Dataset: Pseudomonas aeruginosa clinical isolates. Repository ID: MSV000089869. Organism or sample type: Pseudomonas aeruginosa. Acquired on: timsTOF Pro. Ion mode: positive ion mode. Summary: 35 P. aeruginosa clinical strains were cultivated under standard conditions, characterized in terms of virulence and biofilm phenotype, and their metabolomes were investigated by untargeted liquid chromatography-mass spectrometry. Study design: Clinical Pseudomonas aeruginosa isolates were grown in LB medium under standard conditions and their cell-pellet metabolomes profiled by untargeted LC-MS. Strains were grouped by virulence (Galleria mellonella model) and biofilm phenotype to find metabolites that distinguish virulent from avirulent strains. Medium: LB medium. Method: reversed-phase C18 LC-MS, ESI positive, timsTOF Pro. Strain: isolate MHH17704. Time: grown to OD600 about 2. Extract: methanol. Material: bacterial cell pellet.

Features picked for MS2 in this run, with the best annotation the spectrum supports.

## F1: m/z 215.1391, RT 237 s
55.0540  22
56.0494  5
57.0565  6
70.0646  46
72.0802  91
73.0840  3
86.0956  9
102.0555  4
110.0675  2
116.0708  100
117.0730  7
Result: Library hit: Valylproline; C10H18N2O3; [M+H]+; O=C(C(N)C(C)C)N1CCCC1C(=O)O. Regioisomers cannot be ruled out by MS2. Belongs to Organic acids and derivatives > Carboxylic acids and derivatives.
Assigned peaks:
55.0540: C4H7+
70.0646: C4H8N+ pyrrolinium (proline/pyrrolidine immonium)
72.0802: C4H10N+ valine immonium
86.0956: C5H12N+
116.0708: C5H10NO2+

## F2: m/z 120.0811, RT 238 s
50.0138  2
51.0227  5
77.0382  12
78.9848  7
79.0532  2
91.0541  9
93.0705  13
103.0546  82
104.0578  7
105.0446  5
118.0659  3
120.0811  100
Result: Ion formula C8H10N+; adduct and structure open. Possibly formed in the source. (p = 1.00).
Assigned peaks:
51.0227: C4H3+
77.0382: C6H5+
91.0541: C7H7+
93.0705: C7H9+
103.0546: C8H7+
120.0811: C8H10N+ (precursor)

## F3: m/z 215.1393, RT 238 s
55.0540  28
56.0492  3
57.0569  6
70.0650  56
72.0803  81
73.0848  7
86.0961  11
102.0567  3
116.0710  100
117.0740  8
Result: Putatively Valylproline (C10H18N2O3, [M+H]+): CC(C)C(N)C(=O)N1CCCC1C(=O)O A positional isomer or stereoisomer could give the same spectrum. Compound class: Carboxylic acids and derivatives.
Assigned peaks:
55.0540: C4H7+
70.0650: C4H8N+ pyrrolinium (proline/pyrrolidine immonium)
72.0803: C4H10N+ valine immonium
86.0961: C5H12N+
116.0710: C5H10NO2+

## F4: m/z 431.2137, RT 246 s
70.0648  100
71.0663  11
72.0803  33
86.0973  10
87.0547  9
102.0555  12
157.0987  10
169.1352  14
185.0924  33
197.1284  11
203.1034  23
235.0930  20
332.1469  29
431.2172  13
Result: Likely formula C18H30N4O8 ([M+H]+, ion C18H31N4O8+). Class: Polypeptides. (p = 0.95).
Chance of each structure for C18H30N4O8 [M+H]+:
CC(C)C(N)C(=O)N1CCCC1C(=O)NC(CO)C(=O)NC(CCC(=O)O)C(=O)O (in silico): 0.20
something else: 0.80
Assigned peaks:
70.0648: C4H8N+
72.0803: C4H10N+
86.0973: C5H12N+
87.0547: C3H7N2O+
102.0555: C4H8NO2+
185.0924: C8H13N2O3+
197.1284: C10H17N2O2+
203.1034: C8H15N2O4+
235.0930: C8H15N2O6+
431.2172: C18H31N4O8+ (precursor)

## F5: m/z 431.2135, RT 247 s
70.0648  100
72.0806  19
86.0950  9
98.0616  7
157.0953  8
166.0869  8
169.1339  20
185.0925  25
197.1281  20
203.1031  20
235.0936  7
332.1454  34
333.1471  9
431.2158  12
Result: Likely formula C18H30N4O8 ([M+H]+, ion C18H31N4O8+). Class: Polypeptides. (p = 0.97).
Chance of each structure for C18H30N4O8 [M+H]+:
CC(C)C(N)C(=O)N1CCCC1C(=O)NC(CO)C(=O)NC(CCC(=O)O)C(=O)O (in silico): 0.20
something else: 0.80
Assigned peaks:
70.0648: C4H8N+
72.0806: C4H10N+
166.0869: C9H12NO2+
169.1339: C9H17N2O+
185.0925: C8H13N2O3+
197.1281: C10H17N2O2+
203.1031: C8H15N2O4+
235.0936: C8H15N2O6+
332.1454: C13H22N3O7+
431.2158: C18H31N4O8+ (precursor)

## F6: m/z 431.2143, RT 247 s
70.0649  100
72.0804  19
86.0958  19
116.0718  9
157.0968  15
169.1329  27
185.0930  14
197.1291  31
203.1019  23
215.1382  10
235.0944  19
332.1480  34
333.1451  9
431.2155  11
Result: Likely formula C18H30N4O8 ([M+H]+, ion C18H31N4O8+). Class: Polypeptides. (p = 0.96).
Chance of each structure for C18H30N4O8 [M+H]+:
CC(C)C(N)C(=O)N1CCCC1C(=O)NC(CO)C(=O)NC(CCC(=O)O)C(=O)O (in silico): 0.20
something else: 0.80
Assigned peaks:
70.0649: C4H8N+
72.0804: C4H10N+
86.0958: C5H12N+
157.0968: C7H13N2O2+
169.1329: C9H17N2O+
185.0930: C8H13N2O3+
197.1291: C10H17N2O2+
333.1451: C17H21N2O5+
431.2155: C18H31N4O8+ (precursor)

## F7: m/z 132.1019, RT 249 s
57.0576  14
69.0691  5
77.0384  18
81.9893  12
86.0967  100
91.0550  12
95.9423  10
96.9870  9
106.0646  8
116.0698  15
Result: Likely formula C6H13NO2 ([M+H]+, ion C6H14NO2+). Class: Carboxylic acids and derivatives. (p = 0.98).
Chance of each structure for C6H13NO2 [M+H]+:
Isoleucine, CCC(C)C(N)C(=O)O: 0.30
Leucine, CC(C)CC(N)C(=O)O: 0.07
Norleucine, CCCCC(N)C(=O)O: 0.03
something else: 0.60
Assigned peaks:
69.0691: C5H9+
86.0967: C5H12N+
116.0698: C5H10NO2+

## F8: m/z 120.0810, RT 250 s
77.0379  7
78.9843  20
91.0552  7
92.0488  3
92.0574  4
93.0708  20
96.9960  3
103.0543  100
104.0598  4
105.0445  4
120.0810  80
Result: Ion formula C8H10N+; adduct and structure open. Possibly formed in the source. (p = 1.00).
Assigned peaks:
77.0379: C6H5+
91.0552: C7H7+
93.0708: C7H9+
103.0543: C8H7+
120.0810: C8H10N+ (precursor)

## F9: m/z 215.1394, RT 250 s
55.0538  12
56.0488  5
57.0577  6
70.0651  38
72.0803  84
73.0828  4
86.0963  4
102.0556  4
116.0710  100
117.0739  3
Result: Putatively Valylproline (C10H18N2O3, [M+H]+): CC(C)C(N)C(=O)N1CCCC1C(=O)O No standard was run, so an isomer is possible. Class: Organic acids and derivatives / Carboxylic acids and derivatives.
Assigned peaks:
55.0538: C4H7+
70.0651: C4H8N+ pyrrolinium (proline/pyrrolidine immonium)
72.0803: C4H10N+ valine immonium
86.0963: C5H12N+
116.0710: C5H10NO2+

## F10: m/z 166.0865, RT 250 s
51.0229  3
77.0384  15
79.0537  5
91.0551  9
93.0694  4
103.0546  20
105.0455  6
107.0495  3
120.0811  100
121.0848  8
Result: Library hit: Phenylalanine; C9H11NO2; [M+H]+; NC(Cc1ccccc1)C(=O)O. Isomers are not excluded. Compound class: Organic acids and derivatives / Carboxylic acids and derivatives.
Assigned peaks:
77.0384: C6H5+ phenyl
79.0537: C6H7+
91.0551: C7H7+ benzyl/tropylium
93.0694: C7H9+
103.0546: C8H7+
107.0495: C7H7O+
120.0811: C8H10N+ phenylalanine immonium

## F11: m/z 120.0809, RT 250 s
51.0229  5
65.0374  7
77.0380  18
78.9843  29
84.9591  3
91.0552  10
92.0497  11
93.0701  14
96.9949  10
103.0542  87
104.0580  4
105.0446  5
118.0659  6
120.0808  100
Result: Ion formula C8H10N+; adduct and structure open. Possibly formed in the source. (p = 1.00).
Assigned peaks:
51.0229: C4H3+
77.0380: C6H5+
91.0552: C7H7+
92.0497: C6H6N+
93.0701: C7H9+
103.0542: C8H7+
120.0808: C8H10N+ (precursor)

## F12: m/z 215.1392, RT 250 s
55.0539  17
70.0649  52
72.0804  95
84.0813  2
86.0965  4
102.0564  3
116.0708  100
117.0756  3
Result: Valylproline, C10H18N2O3, [M+H]+, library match (level 2). SMILES CC(C)C(N)C(=O)N1CCCC1C(=O)O. (Organic acids and derivatives / Carboxylic acids and derivatives).
Assigned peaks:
55.0539: C4H7+
70.0649: C4H8N+ pyrrolinium (proline/pyrrolidine immonium)
72.0804: C4H10N+ valine immonium
84.0813: C5H10N+
86.0965: C5H12N+
116.0708: C5H10NO2+

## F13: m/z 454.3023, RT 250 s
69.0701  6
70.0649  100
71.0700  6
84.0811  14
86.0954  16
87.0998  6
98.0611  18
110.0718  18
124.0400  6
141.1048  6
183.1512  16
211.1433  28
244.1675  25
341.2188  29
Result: Likely formula C22H39N5O5 ([M+H]+, ion C22H40N5O5+). Class: Polypeptides. (p = 0.94).
Chance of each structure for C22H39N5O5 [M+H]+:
CCC(C)C(N)C(=O)N1CCCC1C(=O)N1CCCC1C(=O)NC(CCCCN)C(=O)O (in silico): 0.20
something else: 0.80
Assigned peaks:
69.0701: C5H9+
70.0649: C4H8N+
84.0811: C5H10N+
98.0611: C5H8NO+
110.0718: C5H8N3+
124.0400: C6H6NO2+
211.1433: C9H17N5O+•
341.2188: C16H29N4O4+

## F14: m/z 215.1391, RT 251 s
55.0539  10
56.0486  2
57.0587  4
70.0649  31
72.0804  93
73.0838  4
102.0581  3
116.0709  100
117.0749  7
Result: Neutral formula C10H18N2O3 ([M+H]+); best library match Valylproline, SMILES CC(C)C(N)C(=O)N1CCCC1C(=O)O. Compound class: Organic acids and derivatives > Carboxylic acids and derivatives.
Assigned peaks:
55.0539: C4H7+
70.0649: C4H8N+ pyrrolinium (proline/pyrrolidine immonium)
72.0804: C4H10N+ valine immonium
116.0709: C5H10NO2+

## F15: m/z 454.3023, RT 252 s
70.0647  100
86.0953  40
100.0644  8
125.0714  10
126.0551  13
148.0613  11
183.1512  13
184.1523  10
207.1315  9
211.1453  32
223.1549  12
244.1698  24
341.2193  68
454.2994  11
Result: Likely formula C22H39N5O5 ([M+H]+, ion C22H40N5O5+). Class: Polypeptides. (p = 0.92).
Chance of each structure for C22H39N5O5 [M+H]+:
CCC(C)C(N)C(=O)N1CCCC1C(=O)N1CCCC1C(=O)NC(CCCCN)C(=O)O (in silico): 0.20
something else: 0.80
Assigned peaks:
70.0647: C4H8N+
125.0714: C6H9N2O+
126.0551: C6H8NO2+
211.1453: C11H19N2O2+
244.1698: C16H22NO+
341.2193: C16H29N4O4+
454.2994: C22H40N5O5+ (precursor)

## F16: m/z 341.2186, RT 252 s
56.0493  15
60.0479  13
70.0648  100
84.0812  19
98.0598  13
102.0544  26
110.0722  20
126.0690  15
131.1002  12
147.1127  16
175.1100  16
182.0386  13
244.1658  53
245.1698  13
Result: Ion formula C16H29N4O4+; adduct and structure open. Possibly formed in the source. (p = 0.93).
Assigned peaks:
56.0493: C3H6N+
70.0648: C4H8N+
84.0812: C5H10N+
98.0598: C5H8NO+
102.0544: C4H8NO2+
110.0722: C5H8N3+
147.1127: C6H15N2O2+
175.1100: C10H13N3+•
244.1658: C11H22N3O3+

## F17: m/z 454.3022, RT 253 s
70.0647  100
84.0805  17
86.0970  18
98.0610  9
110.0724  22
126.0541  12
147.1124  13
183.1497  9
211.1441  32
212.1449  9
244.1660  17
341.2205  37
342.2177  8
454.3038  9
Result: Likely formula C22H39N5O5 ([M+H]+, ion C22H40N5O5+). Class: Polypeptides. (p = 0.94).
Chance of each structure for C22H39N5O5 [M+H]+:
CCC(C)C(N)C(=O)N1CCCC1C(=O)N1CCCC1C(=O)NC(CCCCN)C(=O)O (in silico): 0.20
something else: 0.80
Assigned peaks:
70.0647: C4H8N+
84.0805: C5H10N+
86.0970: C5H12N+
98.0610: C5H8NO+
126.0541: C4H6N4O+•
147.1124: C6H15N2O2+
183.1497: C10H19N2O+
211.1441: C11H19N2O2+
244.1660: C11H22N3O3+
342.2177: C20H28N3O2+
454.3038: C22H40N5O5+ (precursor)

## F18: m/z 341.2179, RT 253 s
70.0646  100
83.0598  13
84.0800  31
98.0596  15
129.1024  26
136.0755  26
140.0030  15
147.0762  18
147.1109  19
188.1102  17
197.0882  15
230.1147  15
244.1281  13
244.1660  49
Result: Ion formula C16H29N4O4+; adduct and structure open. Possibly formed in the source. (p = 0.98).
Assigned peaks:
70.0646: C4H8N+
83.0598: C4H7N2+
84.0800: C5H10N+
98.0596: C5H8NO+
129.1024: C6H13N2O+
136.0755: C8H10NO+
147.0762: C5H11N2O3+
230.1147: C9H16N3O4+
244.1660: C11H22N3O3+

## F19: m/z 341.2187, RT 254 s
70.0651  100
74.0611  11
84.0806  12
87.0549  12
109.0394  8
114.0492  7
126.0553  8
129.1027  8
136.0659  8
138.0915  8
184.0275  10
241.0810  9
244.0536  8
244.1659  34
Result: Ion formula C16H29N4O4+; adduct and structure open. Possibly formed in the source. (p = 0.95).
Assigned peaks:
70.0651: C4H8N+
74.0611: C3H8NO+
84.0806: C5H10N+
87.0549: C3H7N2O+
109.0394: C5H5N2O+
126.0553: C6H8NO2+
129.1027: C6H13N2O+
138.0915: C8H12NO+
244.1659: C11H22N3O3+

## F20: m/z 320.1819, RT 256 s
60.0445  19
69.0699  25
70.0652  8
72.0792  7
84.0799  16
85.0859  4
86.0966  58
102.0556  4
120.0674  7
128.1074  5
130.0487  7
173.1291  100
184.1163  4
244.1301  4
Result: Likely formula C13H25N3O6 ([M+H]+, ion C13H26N3O6+). (p = 0.94).
Chance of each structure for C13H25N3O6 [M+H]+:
Ser-Leu-Thr, CC(C)CC(NC(=O)C(N)CO)C(=O)NC(C(=O)O)C(C)O: 0.30
Ser-Ile-Thr, CCC(C)C(NC(=O)C(N)CO)C(=O)NC(C(=O)O)C(C)O: 0.12
something else: 0.58
Assigned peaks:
60.0445: C2H6NO+
69.0699: C5H9+
70.0652: C4H8N+
86.0966: C5H12N+
102.0556: C4H8NO2+
128.1074: C7H14NO+
173.1291: C8H17N2O2+
244.1301: C10H18N3O4+

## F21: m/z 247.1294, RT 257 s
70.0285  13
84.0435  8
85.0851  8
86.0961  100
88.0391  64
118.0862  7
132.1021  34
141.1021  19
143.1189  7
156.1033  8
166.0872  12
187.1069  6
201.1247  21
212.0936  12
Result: [M+H]+ of C10H18N2O5. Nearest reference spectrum aspartylleucine, CC(C)CC(NC(=O)C(N)CC(=O)O)C(=O)O; the fit is partial, so an isomer is as likely. Class: Carboxylic acids and derivatives.
Assigned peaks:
70.0285: C3H4NO+
84.0435: C4H6NO+
86.0961: C5H12N+
88.0391: C3H6NO2+
132.1021: C6H14NO2+
141.1021: C7H13N2O+
143.1189: C7H15N2O+
166.0872: C9H12NO2+

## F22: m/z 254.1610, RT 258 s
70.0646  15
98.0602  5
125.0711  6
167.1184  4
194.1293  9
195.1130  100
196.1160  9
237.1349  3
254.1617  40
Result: Ion formula C11H20N5O2+; adduct and structure open. Class: Carboxylic acids and derivatives. (p = 1.00).
Assigned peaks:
70.0646: C4H8N+
98.0602: C5H8NO+
125.0711: C6H9N2O+
167.1184: C9H15N2O+
194.1293: C10H16N3O+
195.1130: C10H15N2O2+
254.1617: C11H20N5O2+ (precursor)

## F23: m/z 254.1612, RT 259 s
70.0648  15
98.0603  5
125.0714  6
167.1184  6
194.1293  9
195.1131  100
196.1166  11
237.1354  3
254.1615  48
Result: Ion formula C11H20N5O2+; adduct and structure open. Class: Carboxylic acids and derivatives. (p = 1.00).
Assigned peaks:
70.0648: C4H8N+
98.0603: C5H8NO+
125.0714: C6H9N2O+
167.1184: C9H15N2O+
194.1293: C10H16N3O+
195.1131: C10H15N2O2+
254.1615: C11H20N5O2+ (precursor)

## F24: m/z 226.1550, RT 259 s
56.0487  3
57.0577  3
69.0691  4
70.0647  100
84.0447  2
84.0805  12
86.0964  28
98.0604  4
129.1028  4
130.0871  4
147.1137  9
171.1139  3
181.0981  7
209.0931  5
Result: Ion formula C11H20N3O2+; adduct and structure open. Class: Carboxylic acids and derivatives. (p = 0.98).
Assigned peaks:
69.0691: C5H9+
70.0647: C4H8N+
84.0805: C5H10N+
86.0964: C5H12N+
98.0604: C5H8NO+
129.1028: C6H13N2O+
147.1137: C6H15N2O2+
181.0981: C9H13N2O2+

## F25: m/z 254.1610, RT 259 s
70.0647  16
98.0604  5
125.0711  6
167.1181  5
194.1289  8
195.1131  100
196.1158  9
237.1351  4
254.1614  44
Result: Ion formula C11H20N5O2+; adduct and structure open. Class: Carboxylic acids and derivatives. (p = 1.00).
Assigned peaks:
70.0647: C4H8N+
98.0604: C5H8NO+
125.0711: C6H9N2O+
167.1181: C9H15N2O+
194.1289: C10H16N3O+
195.1131: C10H15N2O2+
254.1614: C11H20N5O2+ (precursor)

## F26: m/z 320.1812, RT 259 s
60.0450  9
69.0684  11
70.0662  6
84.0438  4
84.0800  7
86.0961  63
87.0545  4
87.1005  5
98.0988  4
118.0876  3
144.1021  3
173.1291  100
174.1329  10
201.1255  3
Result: Likely formula C13H25N3O6 ([M+H]+, ion C13H26N3O6+). (p = 0.95).
Chance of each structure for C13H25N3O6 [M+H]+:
Ser-Leu-Thr, CC(C)CC(NC(=O)C(N)CO)C(=O)NC(C(=O)O)C(C)O: 0.30
Ser-Ile-Thr, CCC(C)C(NC(=O)C(N)CO)C(=O)NC(C(=O)O)C(C)O: 0.12
something else: 0.58
Assigned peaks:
60.0450: C2H6NO+
70.0662: C4H8N+
84.0800: C5H10N+
86.0961: C5H12N+
173.1291: C8H17N2O2+

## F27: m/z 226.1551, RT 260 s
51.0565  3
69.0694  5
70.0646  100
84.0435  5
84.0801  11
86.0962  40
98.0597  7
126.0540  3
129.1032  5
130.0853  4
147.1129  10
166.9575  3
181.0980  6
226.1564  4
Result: Ion formula C11H20N3O2+; adduct and structure open. Class: Carboxylic acids and derivatives. (p = 0.98).
Assigned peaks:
69.0694: C5H9+
70.0646: C4H8N+
84.0435: C4H6NO+
84.0801: C5H10N+
86.0962: C5H12N+
98.0597: C5H8NO+
129.1032: C6H13N2O+
147.1129: C6H15N2O2+
181.0980: C9H13N2O2+
226.1564: C11H20N3O2+ (precursor)

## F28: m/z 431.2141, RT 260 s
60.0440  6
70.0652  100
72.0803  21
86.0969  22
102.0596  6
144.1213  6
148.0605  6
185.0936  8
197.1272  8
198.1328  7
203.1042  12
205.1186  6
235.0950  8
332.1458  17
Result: Likely formula C18H30N4O8 ([M+H]+, ion C18H31N4O8+). Class: Polypeptides. (p = 0.94).
Chance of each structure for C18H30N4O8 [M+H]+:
CC(C)C(N)C(=O)N1CCCC1C(=O)NC(CO)C(=O)NC(CCC(=O)O)C(=O)O (in silico): 0.20
something else: 0.80
Assigned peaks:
60.0440: C2H6NO+
70.0652: C4H8N+
72.0803: C4H10N+
86.0969: C5H12N+
148.0605: C5H10NO4+
205.1186: C8H17N2O4+
332.1458: C13H22N3O7+

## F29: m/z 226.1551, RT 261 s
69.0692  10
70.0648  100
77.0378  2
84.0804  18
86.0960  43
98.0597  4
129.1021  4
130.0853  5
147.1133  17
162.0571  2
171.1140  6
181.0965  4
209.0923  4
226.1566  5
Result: Ion formula C11H20N3O2+; adduct and structure open. Class: Carboxylic acids and derivatives. (p = 0.98).
Assigned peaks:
69.0692: C5H9+
70.0648: C4H8N+
84.0804: C5H10N+
86.0960: C5H12N+
129.1021: C6H13N2O+
147.1133: C6H15N2O2+
171.1140: C8H15N2O2+
181.0965: C9H13N2O2+
226.1566: C11H20N3O2+ (precursor)

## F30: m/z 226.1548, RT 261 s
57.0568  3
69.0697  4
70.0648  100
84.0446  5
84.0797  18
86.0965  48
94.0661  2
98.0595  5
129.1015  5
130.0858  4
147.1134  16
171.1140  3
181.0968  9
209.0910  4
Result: Ion formula C11H20N3O2+; adduct and structure open. Class: Carboxylic acids and derivatives. (p = 0.98).
Assigned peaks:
69.0697: C5H9+
70.0648: C4H8N+
84.0446: C4H6NO+
86.0965: C5H12N+
98.0595: C5H8NO+
129.1015: C6H13N2O+
130.0858: C6H12NO2+
147.1134: C6H15N2O2+
181.0968: C9H13N2O2+

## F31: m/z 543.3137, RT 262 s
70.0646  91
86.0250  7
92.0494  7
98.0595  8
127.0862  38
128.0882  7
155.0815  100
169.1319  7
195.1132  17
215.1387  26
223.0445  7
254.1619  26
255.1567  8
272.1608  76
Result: Ion formula C24H43N6O8+; adduct and structure open. Class: Polypeptides. (p = 0.99).
Assigned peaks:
70.0646: C4H8N+
92.0494: C6H6N+
98.0595: C5H8NO+
127.0862: C6H11N2O+
155.0815: C7H11N2O2+
195.1132: C10H15N2O2+
215.1387: C10H19N2O3+
223.0445: C7H11O8+
254.1619: C11H20N5O2+
255.1567: C10H19N6O2+
272.1608: C12H22N3O4+

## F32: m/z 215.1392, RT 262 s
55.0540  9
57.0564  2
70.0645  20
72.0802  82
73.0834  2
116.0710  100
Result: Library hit: Valylproline; C10H18N2O3; [M+H]+; C(=O)(O)C1CCCN1C(=O)C(N)C(C)C. Compound class: Carboxylic acids and derivatives. Possibly an in-source product of F31.
Assigned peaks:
55.0540: C4H7+
70.0645: C4H8N+ pyrrolinium (proline/pyrrolidine immonium)
72.0802: C4H10N+ valine immonium
116.0710: C5H10NO2+

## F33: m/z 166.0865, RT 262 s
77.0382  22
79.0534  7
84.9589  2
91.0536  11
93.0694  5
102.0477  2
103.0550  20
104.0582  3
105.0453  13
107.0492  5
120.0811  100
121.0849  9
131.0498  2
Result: [M+H]+ of Phenylalanine (C9H11NO2); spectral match. NC(Cc1ccccc1)C(=O)O A positional isomer or stereoisomer could give the same spectrum. Class: Organic acids and derivatives / Carboxylic acids and derivatives.
Assigned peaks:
77.0382: C6H5+ phenyl
79.0534: C6H7+
91.0536: C7H7+ benzyl/tropylium
93.0694: C7H9+
103.0550: C8H7+
107.0492: C7H7O+
120.0811: C8H10N+ phenylalanine immonium
